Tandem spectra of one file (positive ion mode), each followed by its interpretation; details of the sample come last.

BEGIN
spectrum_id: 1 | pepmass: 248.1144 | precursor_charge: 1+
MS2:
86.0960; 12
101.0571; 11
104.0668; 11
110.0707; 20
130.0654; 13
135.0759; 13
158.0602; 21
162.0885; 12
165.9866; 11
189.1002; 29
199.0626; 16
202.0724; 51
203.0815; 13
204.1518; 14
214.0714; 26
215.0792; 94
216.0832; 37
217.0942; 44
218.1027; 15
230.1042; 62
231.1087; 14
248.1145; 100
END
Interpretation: Fragment formulas: 230.1042 C11H12N5O+, 214.0714 C10H8N5O+, 202.0724 C9H8N5O+. Tentative composition C11H14N5O2+. tR 55 s.

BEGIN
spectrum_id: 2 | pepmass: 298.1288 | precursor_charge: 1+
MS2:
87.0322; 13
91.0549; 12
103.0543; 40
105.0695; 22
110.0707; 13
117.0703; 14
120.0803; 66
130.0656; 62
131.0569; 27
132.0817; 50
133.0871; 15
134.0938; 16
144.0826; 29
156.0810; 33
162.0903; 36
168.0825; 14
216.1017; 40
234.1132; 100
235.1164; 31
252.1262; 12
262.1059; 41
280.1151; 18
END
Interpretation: Fragment formulas: 234.1132 C13H16NO3+, 130.0656 C9H8N+, 120.0803 C8H10N+. Ion C14H20NO6+, likely [M+H]+ of C14H19NO6; structure open. tR 36 s.
Chance of each structure for C14H19NO6 [M+H]+: 28% O=C(O)C(Cc1ccccc1)NCC1(O)OCC(O)C1O; 5% O=CC(NC(Cc1ccccc1)C(=O)O)C(O)C(O)CO (in silico); 3% O=C(O)C(Cc1ccccc1)N=CC(O)C(O)C(O)CO (in silico); 64% something else

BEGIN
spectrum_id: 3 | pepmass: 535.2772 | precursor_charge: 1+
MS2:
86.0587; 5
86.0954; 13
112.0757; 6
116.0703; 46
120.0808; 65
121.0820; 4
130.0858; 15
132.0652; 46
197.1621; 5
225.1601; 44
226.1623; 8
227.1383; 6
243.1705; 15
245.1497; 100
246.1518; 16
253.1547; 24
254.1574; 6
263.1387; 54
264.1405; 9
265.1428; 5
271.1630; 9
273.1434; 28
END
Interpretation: Fragments: 263.1387 C14H19N2O3+, 245.1497 C11H21N2O4+, 132.0652 C5H10NO3+, 120.0808 C8H10N+. Ion C26H39N4O8+, likely [M+H]+ of C26H38N4O8; structure open. Likely class: Polypeptides. tR 209 s.

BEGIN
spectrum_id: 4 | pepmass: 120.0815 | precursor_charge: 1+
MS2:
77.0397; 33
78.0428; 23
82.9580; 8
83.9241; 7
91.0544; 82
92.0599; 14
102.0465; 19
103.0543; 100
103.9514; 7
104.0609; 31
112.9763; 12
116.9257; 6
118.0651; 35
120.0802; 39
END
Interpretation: Main product ions: 103.0543 C8H7+, 91.0544 C7H7+. Composition C8H10N+; not identified further. tR 34 s.

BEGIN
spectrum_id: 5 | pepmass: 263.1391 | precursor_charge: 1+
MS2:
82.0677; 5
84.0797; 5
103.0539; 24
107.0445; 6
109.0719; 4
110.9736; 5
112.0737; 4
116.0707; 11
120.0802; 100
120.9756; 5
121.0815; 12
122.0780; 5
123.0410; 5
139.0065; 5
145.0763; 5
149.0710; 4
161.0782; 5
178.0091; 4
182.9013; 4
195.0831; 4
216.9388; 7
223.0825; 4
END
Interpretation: Ion C14H19N2O3+, likely [M+H]+ of C14H18N2O3; structure open. Likely class: Carboxylic acids and derivatives. tR 143 s.

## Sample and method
Organism or sample type: Mus musculus
MS platform: maXis
Time: d0 pre treatment
Treatment: GOS in drinking water
Treatment stage: Pre-treatment
Material: feces
Method: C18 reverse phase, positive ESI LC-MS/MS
